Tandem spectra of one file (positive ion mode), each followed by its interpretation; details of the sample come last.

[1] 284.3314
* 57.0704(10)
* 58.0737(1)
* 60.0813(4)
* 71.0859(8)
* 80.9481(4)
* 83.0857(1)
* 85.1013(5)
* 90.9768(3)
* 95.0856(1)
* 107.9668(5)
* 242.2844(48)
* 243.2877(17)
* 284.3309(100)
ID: Composition C19H42N+; not identified further. Class: Organonitrogen compounds. (p = 1.00). Retention 460 s.
Annotated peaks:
  m/z 284.3309 C19H42N+ (precursor)
  m/z 242.2844 C16H36N+
  m/z 85.1013 C6H13+
  m/z 71.0859 C5H11+
  m/z 60.0813 C3H10N+
  m/z 57.0704 C4H9+

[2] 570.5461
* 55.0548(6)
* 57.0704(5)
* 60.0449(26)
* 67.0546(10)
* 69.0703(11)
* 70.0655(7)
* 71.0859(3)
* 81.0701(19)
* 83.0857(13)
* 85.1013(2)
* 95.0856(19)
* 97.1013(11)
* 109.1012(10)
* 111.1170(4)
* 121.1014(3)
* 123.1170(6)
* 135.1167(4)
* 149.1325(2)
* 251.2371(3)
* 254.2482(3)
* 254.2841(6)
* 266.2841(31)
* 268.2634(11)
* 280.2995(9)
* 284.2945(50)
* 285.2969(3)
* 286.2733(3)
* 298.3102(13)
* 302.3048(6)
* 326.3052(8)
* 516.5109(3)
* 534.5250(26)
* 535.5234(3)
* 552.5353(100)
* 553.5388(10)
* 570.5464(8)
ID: Likely formula C35H71NO4 ([M+H]+, ion C35H72NO4+). (p = 0.97). Retention 457 s.
Annotated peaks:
  m/z 570.5464 C35H72NO4+ (precursor)
  m/z 552.5353 C35H70NO3+
  m/z 534.5250 C35H68NO2+
  m/z 326.3052 C20H40NO2+
  m/z 302.3048 C18H40NO2+
  m/z 298.3102 C19H40NO+
  m/z 284.2945 C18H38NO+
  m/z 280.2995 C19H38N+
  m/z 268.2634 C17H34NO+
  m/z 266.2841 C18H36N+
  m/z 254.2841 C17H36N+
  m/z 123.1170 C9H15+
  m/z 111.1170 C8H15+
  m/z 109.1012 C8H13+
  m/z 97.1013 C7H13+
  m/z 95.0856 C7H11+
  m/z 83.0857 C6H11+
  m/z 81.0701 C6H9+
  m/z 70.0655 C4H8N+
  m/z 69.0703 C5H9+
  m/z 67.0546 C5H7+
  m/z 60.0449 C2H6NO+
  m/z 57.0704 C4H9+
  m/z 55.0548 C4H7+

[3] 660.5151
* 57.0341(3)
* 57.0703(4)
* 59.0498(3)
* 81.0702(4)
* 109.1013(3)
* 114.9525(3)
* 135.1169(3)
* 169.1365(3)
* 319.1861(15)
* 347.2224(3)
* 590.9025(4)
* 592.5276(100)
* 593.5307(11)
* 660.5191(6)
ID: Unknown. Retention 454 s.

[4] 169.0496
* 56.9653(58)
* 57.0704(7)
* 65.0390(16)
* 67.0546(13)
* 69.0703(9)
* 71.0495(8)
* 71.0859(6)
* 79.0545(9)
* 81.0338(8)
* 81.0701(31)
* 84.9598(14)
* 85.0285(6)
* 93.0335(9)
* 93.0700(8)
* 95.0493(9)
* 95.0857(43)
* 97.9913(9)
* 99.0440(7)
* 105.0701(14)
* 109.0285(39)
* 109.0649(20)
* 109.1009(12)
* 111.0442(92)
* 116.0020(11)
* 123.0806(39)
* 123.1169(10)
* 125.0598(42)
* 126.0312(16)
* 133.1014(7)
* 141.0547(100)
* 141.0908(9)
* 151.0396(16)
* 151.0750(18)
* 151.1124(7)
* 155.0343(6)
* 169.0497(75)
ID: Likely formula C8H8O4 ([M+H]+, ion C8H9O4+). (p = 0.92). Retention 517 s.
Annotated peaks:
  m/z 169.0497 C8H9O4+ (precursor)
  m/z 155.0343 C7H7O4+
  m/z 151.0396 C8H7O3+
  m/z 141.0547 C7H9O3+
  m/z 126.0312 C6H6O3+•
  m/z 125.0598 C7H9O2+
  m/z 111.0442 C6H7O2+
  m/z 109.0285 C6H5O2+
  m/z 99.0440 C5H7O2+
  m/z 95.0493 C6H7O+
  m/z 93.0335 C6H5O+
  m/z 85.0285 C4H5O2+
  m/z 81.0701 C6H9+
  m/z 81.0338 C5H5O+
  m/z 79.0545 C6H7+
  m/z 71.0495 C4H7O+
  m/z 69.0703 C5H9+
  m/z 67.0546 C5H7+
  m/z 65.0390 C5H5+

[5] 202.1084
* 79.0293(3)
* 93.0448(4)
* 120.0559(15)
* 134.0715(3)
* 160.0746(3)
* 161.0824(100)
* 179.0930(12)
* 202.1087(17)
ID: Composition C10H12N5+; not identified further. (p = 1.00). Retention 455 s.
Annotated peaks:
  m/z 202.1087 C10H12N5+ (precursor)
  m/z 161.0824 C8H9N4+
  m/z 120.0559 C6H6N3+
  m/z 93.0448 C5H5N2+

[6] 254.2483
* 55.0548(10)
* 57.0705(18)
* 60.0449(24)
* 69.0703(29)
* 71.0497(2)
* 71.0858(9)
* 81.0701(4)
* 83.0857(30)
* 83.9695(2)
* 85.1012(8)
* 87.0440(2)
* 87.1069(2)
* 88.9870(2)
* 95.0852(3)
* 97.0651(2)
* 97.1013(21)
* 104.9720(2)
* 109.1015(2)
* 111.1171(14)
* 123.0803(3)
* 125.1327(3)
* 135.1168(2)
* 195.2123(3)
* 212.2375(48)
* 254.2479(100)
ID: Likely formula C16H31NO ([M+H]+, ion C16H32NO+). (p = 0.80). Retention 458 s.
Annotated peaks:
  m/z 254.2479 C16H32NO+ (precursor)
  m/z 212.2375 C14H30N+
  m/z 125.1327 C9H17+
  m/z 111.1171 C8H15+
  m/z 109.1015 C8H13+
  m/z 97.1013 C7H13+
  m/z 97.0651 C6H9O+
  m/z 95.0852 C7H11+
  m/z 85.1012 C6H13+
  m/z 83.0857 C6H11+
  m/z 81.0701 C6H9+
  m/z 71.0858 C5H11+
  m/z 71.0497 C4H7O+
  m/z 69.0703 C5H9+
  m/z 60.0449 C2H6NO+
  m/z 57.0705 C4H9+
  m/z 55.0548 C4H7+

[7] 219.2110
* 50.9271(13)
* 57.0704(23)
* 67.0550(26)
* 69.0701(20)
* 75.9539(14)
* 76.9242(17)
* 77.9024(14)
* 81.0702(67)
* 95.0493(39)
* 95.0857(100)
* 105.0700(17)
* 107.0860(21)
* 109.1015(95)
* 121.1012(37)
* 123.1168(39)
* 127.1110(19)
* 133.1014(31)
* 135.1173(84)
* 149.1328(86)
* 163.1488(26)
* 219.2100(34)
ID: Composition C16H27+; not identified further. (p = 0.99). Retention 523 s.
Annotated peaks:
  m/z 219.2100 C16H27+ (precursor)
  m/z 163.1488 C12H19+
  m/z 149.1328 C11H17+
  m/z 123.1168 C9H15+
  m/z 109.1015 C8H13+
  m/z 107.0860 C8H11+
  m/z 105.0700 C8H9+
  m/z 95.0857 C7H11+
  m/z 81.0702 C6H9+
  m/z 69.0701 C5H9+
  m/z 67.0550 C5H7+
  m/z 57.0704 C4H9+

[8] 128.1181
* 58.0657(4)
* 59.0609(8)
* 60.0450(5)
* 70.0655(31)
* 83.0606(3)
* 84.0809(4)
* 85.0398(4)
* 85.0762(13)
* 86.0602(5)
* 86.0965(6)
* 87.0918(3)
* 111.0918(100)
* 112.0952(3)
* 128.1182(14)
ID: Composition C6H14N3+; not identified further. (p = 1.00). Retention 449 s.
Annotated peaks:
  m/z 128.1182 C6H14N3+ (precursor)
  m/z 111.0918 C6H11N2+
  m/z 86.0965 C5H12N+
  m/z 85.0762 C4H9N2+
  m/z 70.0655 C4H8N+
  m/z 59.0609 C2H7N2+
  m/z 58.0657 C3H8N+
Candidates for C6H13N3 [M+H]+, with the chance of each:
  10% 2-(2-methyl-4,5-dihydroimidazol-1-yl)ethanamine, CC1=NCCN1CCN
  90% other

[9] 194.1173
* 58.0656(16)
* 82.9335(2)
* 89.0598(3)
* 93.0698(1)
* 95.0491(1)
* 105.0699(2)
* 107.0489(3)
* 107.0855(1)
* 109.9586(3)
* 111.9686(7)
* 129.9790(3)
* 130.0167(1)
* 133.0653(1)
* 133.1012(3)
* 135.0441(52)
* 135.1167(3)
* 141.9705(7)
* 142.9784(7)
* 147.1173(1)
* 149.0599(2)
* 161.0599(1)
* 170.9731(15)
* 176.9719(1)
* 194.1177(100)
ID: Composition C11H16NO2+; not identified further. (p = 0.99). Retention 485 s.
Annotated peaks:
  m/z 194.1177 C11H16NO2+ (precursor)
  m/z 149.0599 C9H9O2+
  m/z 135.0441 C8H7O2+
  m/z 107.0489 C7H7O+
  m/z 105.0699 C8H9+
  m/z 58.0656 C3H8N+
Candidates, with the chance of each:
  6% 4-[2-(methylamino)propyl]benzoic acid, CNC(C)Cc1ccc(C(=O)O)cc1 as [M+H]+
  6% 3,4-Methylenedioxy-N-methylamphetamine (MDMA), CNC(C)Cc1ccc2c(c1)OCO2 as [M+H]+
  5% (4-carboxyphenyl)methyl-trimethylazanium, C[N+](C)(C)Cc1ccc(C(=O)O)cc1 as [M]+
  83% other

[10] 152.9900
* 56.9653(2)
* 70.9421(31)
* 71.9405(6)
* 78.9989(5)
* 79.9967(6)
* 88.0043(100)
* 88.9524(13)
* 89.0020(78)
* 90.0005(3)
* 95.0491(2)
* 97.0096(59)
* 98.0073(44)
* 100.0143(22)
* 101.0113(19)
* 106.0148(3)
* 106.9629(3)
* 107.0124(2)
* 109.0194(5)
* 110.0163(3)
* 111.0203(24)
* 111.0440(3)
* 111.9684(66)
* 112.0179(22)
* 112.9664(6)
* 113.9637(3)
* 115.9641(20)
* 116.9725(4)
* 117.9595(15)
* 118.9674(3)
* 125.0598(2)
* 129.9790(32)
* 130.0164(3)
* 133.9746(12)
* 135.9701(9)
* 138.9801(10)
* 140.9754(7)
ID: No confident match or formula. Retention 467 s.

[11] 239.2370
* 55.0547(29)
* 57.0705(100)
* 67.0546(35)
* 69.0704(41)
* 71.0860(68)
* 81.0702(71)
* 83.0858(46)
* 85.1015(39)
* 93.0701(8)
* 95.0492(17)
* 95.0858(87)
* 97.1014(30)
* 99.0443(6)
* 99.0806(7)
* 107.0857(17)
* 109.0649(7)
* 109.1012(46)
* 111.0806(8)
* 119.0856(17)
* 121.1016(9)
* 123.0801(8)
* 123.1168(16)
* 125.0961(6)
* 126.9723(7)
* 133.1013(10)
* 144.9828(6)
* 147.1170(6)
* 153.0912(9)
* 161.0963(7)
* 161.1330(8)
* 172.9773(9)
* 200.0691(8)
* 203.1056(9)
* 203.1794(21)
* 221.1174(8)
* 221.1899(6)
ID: Composition C16H31O+; not identified further. Class: Fatty Acyls. (p = 1.00). Retention 516 s.
Annotated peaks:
  m/z 123.1168 C9H15+
  m/z 111.0806 C7H11O+
  m/z 109.1012 C8H13+
  m/z 107.0857 C8H11+
  m/z 99.0806 C6H11O+
  m/z 97.1014 C7H13+
  m/z 95.0858 C7H11+
  m/z 93.0701 C7H9+
  m/z 85.1015 C6H13+
  m/z 83.0858 C6H11+
  m/z 81.0702 C6H9+
  m/z 71.0860 C5H11+
  m/z 69.0704 C5H9+
  m/z 67.0546 C5H7+
  m/z 57.0705 C4H9+
  m/z 55.0547 C4H7+

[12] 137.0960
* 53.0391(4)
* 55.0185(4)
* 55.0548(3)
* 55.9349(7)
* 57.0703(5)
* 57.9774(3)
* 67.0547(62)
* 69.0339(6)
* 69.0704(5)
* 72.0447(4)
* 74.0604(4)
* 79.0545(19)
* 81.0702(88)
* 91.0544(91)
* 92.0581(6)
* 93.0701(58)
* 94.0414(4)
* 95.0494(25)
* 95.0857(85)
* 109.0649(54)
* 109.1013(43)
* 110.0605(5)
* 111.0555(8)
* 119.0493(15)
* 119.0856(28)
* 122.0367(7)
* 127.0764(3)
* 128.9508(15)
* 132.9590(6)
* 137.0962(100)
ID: Composition C9H13O+; not identified further. (p = 1.00). Retention 512 s.
Annotated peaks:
  m/z 137.0962 C9H13O+ (precursor)
  m/z 119.0856 C9H11+
  m/z 109.1013 C8H13+
  m/z 109.0649 C7H9O+
  m/z 95.0857 C7H11+
  m/z 95.0494 C6H7O+
  m/z 93.0701 C7H9+
  m/z 91.0544 C7H7+
  m/z 81.0702 C6H9+
  m/z 79.0545 C6H7+
  m/z 69.0704 C5H9+
  m/z 69.0339 C4H5O+
  m/z 67.0547 C5H7+
  m/z 57.0703 C4H9+
  m/z 55.0185 C3H3O+
  m/z 53.0391 C4H5+

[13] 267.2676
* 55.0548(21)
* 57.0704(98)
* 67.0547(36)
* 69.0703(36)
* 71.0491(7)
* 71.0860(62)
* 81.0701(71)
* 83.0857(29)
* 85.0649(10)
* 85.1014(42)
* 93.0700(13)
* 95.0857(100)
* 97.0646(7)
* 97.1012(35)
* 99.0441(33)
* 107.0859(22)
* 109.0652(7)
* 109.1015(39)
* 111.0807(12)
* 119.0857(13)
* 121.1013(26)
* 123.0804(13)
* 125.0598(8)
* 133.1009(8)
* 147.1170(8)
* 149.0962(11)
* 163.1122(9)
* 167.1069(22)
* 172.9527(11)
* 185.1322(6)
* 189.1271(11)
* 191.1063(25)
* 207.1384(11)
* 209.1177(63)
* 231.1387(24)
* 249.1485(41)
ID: Composition C18H35O+; not identified further. (p = 1.00). Retention 522 s.
Annotated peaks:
  m/z 111.0807 C7H11O+
  m/z 109.1015 C8H13+
  m/z 107.0859 C8H11+
  m/z 97.1012 C7H13+
  m/z 97.0646 C6H9O+
  m/z 95.0857 C7H11+
  m/z 93.0700 C7H9+
  m/z 85.1014 C6H13+
  m/z 85.0649 C5H9O+
  m/z 83.0857 C6H11+
  m/z 81.0701 C6H9+
  m/z 71.0860 C5H11+
  m/z 71.0491 C4H7O+
  m/z 69.0703 C5H9+
  m/z 67.0547 C5H7+
  m/z 57.0704 C4H9+
  m/z 55.0548 C4H7+

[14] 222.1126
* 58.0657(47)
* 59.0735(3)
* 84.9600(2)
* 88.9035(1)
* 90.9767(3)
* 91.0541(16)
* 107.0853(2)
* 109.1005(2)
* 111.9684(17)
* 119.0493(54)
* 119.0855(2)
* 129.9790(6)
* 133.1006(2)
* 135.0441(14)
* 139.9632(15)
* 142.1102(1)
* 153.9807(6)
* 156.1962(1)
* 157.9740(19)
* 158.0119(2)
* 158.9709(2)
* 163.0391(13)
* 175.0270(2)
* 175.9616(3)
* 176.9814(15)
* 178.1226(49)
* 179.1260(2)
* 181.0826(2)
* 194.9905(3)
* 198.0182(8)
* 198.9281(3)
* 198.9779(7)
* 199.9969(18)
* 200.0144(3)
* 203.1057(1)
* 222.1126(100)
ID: Composition C12H16NO3+; not identified further. (p = 1.00). Retention 480 s.
Annotated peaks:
  m/z 222.1126 C12H16NO3+ (precursor)
  m/z 178.1226 C11H16NO+
  m/z 163.0391 C9H7O3+
  m/z 135.0441 C8H7O2+
  m/z 119.0855 C9H11+
  m/z 119.0493 C8H7O+
  m/z 91.0541 C7H7+
  m/z 58.0657 C3H8N+
Candidates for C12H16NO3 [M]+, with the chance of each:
  10% C[N+](C)(C)CC(=O)c1ccc(C(=O)O)cc1 (in silico)
  10% C[N+](C)(C)C(C(=O)O)C(=O)c1ccccc1 (in silico)
  80% other

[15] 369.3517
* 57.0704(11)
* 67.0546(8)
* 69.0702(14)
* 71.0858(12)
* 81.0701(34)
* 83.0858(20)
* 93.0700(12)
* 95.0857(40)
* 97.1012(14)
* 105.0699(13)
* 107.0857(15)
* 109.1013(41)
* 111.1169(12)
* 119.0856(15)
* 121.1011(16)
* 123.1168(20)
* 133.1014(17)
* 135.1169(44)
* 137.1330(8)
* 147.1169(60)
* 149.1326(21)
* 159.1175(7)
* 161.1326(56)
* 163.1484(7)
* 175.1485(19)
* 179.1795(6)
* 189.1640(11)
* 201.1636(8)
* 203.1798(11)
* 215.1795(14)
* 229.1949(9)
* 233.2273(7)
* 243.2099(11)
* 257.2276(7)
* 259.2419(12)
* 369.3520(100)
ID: Composition C27H45+; not identified further. Class: Steroids and steroid derivatives. (p = 1.00). Retention 447 s.
Annotated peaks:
  m/z 369.3520 C27H45+ (precursor)
  m/z 259.2419 C19H31+
  m/z 257.2276 C19H29+
  m/z 243.2099 C18H27+
  m/z 233.2273 C17H29+
  m/z 229.1949 C17H25+
  m/z 215.1795 C16H23+
  m/z 203.1798 C15H23+
  m/z 201.1636 C15H21+
  m/z 189.1640 C14H21+
  m/z 179.1795 C13H23+
  m/z 175.1485 C13H19+
  m/z 163.1484 C12H19+
  m/z 161.1326 C12H17+
  m/z 159.1175 C12H15+
  m/z 149.1326 C11H17+
  m/z 137.1330 C10H17+
  m/z 123.1168 C9H15+
  m/z 119.0856 C9H11+
  m/z 111.1169 C8H15+
  m/z 109.1013 C8H13+
  m/z 107.0857 C8H11+
  m/z 105.0699 C8H9+
  m/z 97.1012 C7H13+
  m/z 95.0857 C7H11+
  m/z 93.0700 C7H9+
  m/z 83.0858 C6H11+
  m/z 81.0701 C6H9+
  m/z 71.0858 C5H11+
  m/z 69.0702 C5H9+
  m/z 67.0546 C5H7+
  m/z 57.0704 C4H9+

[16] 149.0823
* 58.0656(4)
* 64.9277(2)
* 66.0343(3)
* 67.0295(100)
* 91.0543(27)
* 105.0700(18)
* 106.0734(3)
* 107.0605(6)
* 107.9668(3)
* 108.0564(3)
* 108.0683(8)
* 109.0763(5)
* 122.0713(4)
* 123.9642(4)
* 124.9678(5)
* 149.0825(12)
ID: Composition C7H9N4+; not identified further. (p = 1.00). Retention 452 s.
Annotated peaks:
  m/z 149.0825 C7H9N4+ (precursor)
  m/z 122.0713 C6H8N3+
  m/z 109.0763 C6H9N2+
  m/z 107.0605 C6H7N2+
  m/z 67.0295 C3H3N2+

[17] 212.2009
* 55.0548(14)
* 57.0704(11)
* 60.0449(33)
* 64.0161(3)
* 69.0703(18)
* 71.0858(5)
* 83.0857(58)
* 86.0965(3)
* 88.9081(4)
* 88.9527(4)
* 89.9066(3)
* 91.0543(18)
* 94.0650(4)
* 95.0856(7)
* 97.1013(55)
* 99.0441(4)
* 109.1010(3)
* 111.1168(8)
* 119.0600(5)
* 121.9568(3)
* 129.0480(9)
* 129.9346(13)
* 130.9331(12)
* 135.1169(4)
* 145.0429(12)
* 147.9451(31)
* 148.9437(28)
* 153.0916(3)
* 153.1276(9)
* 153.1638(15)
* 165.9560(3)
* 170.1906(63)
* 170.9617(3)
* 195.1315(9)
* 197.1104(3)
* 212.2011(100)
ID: Composition C13H26NO+; not identified further. (p = 1.00). Retention 463 s.
Annotated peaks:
  m/z 212.2011 C13H26NO+ (precursor)
  m/z 170.1906 C11H24N+
  m/z 153.1638 C11H21+
  m/z 153.1276 C10H17O+
  m/z 111.1168 C8H15+
  m/z 109.1010 C8H13+
  m/z 97.1013 C7H13+
  m/z 95.0856 C7H11+
  m/z 94.0650 C6H8N+
  m/z 91.0543 C7H7+
  m/z 86.0965 C5H12N+
  m/z 83.0857 C6H11+
  m/z 71.0858 C5H11+
  m/z 69.0703 C5H9+
  m/z 60.0449 C2H6NO+
  m/z 57.0704 C4H9+
  m/z 55.0548 C4H7+

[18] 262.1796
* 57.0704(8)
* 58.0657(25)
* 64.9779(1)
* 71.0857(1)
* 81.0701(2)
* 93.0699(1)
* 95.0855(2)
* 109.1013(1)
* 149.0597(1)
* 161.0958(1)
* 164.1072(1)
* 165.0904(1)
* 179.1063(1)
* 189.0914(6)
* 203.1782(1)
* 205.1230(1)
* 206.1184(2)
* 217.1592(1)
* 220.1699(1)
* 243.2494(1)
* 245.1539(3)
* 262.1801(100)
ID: Composition C16H24NO2+; not identified further. (p = 1.00). Retention 459 s.
Annotated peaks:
  m/z 262.1801 C16H24NO2+ (precursor)
  m/z 245.1539 C16H21O2+
  m/z 206.1184 C12H16NO2+
  m/z 189.0914 C12H13O2+
  m/z 149.0597 C9H9O2+
  m/z 95.0855 C7H11+
  m/z 81.0701 C6H9+
  m/z 58.0657 C3H8N+
  m/z 57.0704 C4H9+

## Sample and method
Sample origin: Homo sapiens
Acquired on: Q Exactive
Run details: method: C18 positive ESI, Q Exactive; extract: ethanol-water (9:1); material: feces; clinical group: healthy
Study: Amerindians UrbanizationGradient
Repository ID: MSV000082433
